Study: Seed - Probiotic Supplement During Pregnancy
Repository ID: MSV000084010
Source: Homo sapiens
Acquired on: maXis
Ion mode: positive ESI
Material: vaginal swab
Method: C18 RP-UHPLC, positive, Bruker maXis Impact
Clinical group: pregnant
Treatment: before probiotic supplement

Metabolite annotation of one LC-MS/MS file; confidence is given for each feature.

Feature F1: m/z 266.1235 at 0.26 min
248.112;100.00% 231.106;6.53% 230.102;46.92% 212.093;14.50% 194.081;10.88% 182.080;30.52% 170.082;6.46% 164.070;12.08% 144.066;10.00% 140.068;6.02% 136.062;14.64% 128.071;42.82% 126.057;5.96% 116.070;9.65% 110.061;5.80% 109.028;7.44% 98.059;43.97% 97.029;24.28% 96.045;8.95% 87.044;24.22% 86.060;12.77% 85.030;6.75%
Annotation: The ion is C10H20NO7+. Class: Carboxylic acids and derivatives. (p = 1.00).
Peaks:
  248.112 = C10H18NO6+ (H2O lost)
  230.102 = C10H16NO5+ (2 H2O lost)
  212.093 = C10H14NO4+ (3 H2O lost)
  194.081 = C10H12NO3+ (H8O4 lost)
  182.080 = C9H12NO3+ (CH8O4 lost)
  170.082 = C8H12NO3+ (C2H8O4 lost)
  164.070 = C9H10NO2+
  144.066 = C6H10NO3+
  136.062 = C4H10NO4+
  128.071 = C6H10NO2+
  116.070 = C5H10NO2+
  110.061 = C6H8NO+
  109.028 = C6H5O2+
  98.059 = C5H8NO+
  97.029 = C5H5O2+
  96.045 = C5H6NO+
  87.044 = C4H7O2+
  86.060 = C4H8NO+
  85.030 = C4H5O2+

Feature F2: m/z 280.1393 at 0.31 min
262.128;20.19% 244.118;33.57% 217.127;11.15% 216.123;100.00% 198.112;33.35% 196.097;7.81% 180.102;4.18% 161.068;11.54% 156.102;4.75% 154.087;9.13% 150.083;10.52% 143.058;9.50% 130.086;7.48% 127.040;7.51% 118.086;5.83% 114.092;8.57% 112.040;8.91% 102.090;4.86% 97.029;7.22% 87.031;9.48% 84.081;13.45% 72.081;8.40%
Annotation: Level 3: related to the [M+H]+ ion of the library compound, CC(C)(C)C(N)C(=O)OCC(=O)C(O)C(O)C(O)CO, with -CH2 (-14.0157 Da). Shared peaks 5, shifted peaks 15. Likely C11H21NO7, observed as [M+H]+. The scaffold is a hypothesis.
Peaks:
  262.128 = C11H20NO6+ (H2O lost)
  244.118 = C11H18NO5+ (2 H2O lost)
  216.123 = C10H18NO4+ (CH2O2 + H2O lost)
  198.112 = C10H16NO3+ (CH6O4 lost)
  196.097 = C10H14NO3+ (CH8O4 lost)
  156.102 = C8H14NO2+
  154.087 = C8H12NO2+
  130.086 = C6H12NO2+
  118.086 = C5H12NO2+
  114.092 = C6H12NO+
  102.090 = C5H12NO+
  97.029 = C5H5O2+
  84.081 = C5H10N+
  72.081 = C4H10N+

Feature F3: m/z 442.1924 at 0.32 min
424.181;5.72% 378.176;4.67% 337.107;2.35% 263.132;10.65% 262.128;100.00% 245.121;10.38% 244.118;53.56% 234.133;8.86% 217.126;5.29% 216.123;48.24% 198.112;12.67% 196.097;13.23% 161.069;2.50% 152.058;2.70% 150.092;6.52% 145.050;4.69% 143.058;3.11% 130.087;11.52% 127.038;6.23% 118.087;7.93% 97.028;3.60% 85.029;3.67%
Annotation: Likely formula C17H31NO12 ([M+H]+, ion C17H32NO12+). (p = 0.99).
Peaks:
  424.181 = C17H30NO11+ (H2O lost)
  378.176 = C16H28NO9+ (CH2O2 + H2O lost)
  262.128 = C11H20NO6+
  244.118 = C11H18NO5+
  234.133 = C10H20NO5+
  216.123 = C10H18NO4+
  198.112 = C10H16NO3+
  196.097 = C10H14NO3+
  150.092 = C9H12NO+
  145.050 = C6H9O4+
  130.087 = C6H12NO2+
  127.038 = C6H7O3+
  118.087 = C5H12NO2+

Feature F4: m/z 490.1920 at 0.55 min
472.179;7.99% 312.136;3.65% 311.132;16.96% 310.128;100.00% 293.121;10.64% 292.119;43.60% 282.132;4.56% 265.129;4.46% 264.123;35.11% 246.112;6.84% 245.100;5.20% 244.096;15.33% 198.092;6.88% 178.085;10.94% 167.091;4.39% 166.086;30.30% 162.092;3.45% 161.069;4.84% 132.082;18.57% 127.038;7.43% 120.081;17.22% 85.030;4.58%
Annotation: Likely formula C21H31NO12 ([M+H]+, ion C21H32NO12+). Class: Carboxylic acids and derivatives. (p = 0.99).
Possible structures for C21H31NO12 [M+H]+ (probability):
  O=C(O)C(Cc1ccccc1)NCC1(O)OCC(O)C(OC2OC(CO)C(O)C(O)C2O)C1O (24%)
  O=C(O)C(Cc1ccccc1)NCC1(O)OC(CO)C(OC2OC(CO)C(O)C(O)C2O)C1O (in silico) (6%)
  none of these (70%)
Peaks:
  472.179 = C21H30NO11+ (H2O lost)
  310.128 = C15H20NO6+
  292.119 = C15H18NO5+
  282.132 = C14H20NO5+
  264.123 = C14H18NO4+
  246.112 = C14H16NO3+
  244.096 = C14H14NO3+
  198.092 = C13H12NO+
  178.085 = C10H12NO2+
  166.086 = C9H12NO2+
  132.082 = C9H10N+
  127.038 = C6H7O3+
  120.081 = C8H10N+
  85.030 = C4H5O2+

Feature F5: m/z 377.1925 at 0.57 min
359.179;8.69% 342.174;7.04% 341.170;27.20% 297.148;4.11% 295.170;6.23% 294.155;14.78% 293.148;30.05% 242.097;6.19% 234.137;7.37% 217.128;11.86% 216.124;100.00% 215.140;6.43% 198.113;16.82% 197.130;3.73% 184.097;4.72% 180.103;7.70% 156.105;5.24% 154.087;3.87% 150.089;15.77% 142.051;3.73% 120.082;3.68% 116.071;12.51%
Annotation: Likely formula C16H28N2O8 ([M+H]+, ion C16H29N2O8+). Class: Carboxylic acids and derivatives. (p = 0.90).
Possible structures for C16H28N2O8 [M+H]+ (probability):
  CC(C)C(NCC(=O)C(O)C(O)C(O)CO)C(=O)N1CCCC1C(=O)O (in silico) (12%)
  none of these (88%)
Peaks:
  359.179 = C16H27N2O7+ (H2O lost)
  341.170 = C16H25N2O6+ (2 H2O lost)
  297.148 = C14H21N2O5+ (C2H8O3 lost)
  293.148 = C15H21N2O4+ (CH8O4 lost)
  216.124 = C10H18NO4+
  215.140 = C10H19N2O3+
  198.113 = C10H16NO3+
  184.097 = C9H14NO3+
  180.103 = C10H14NO2+
  116.071 = C5H10NO2+
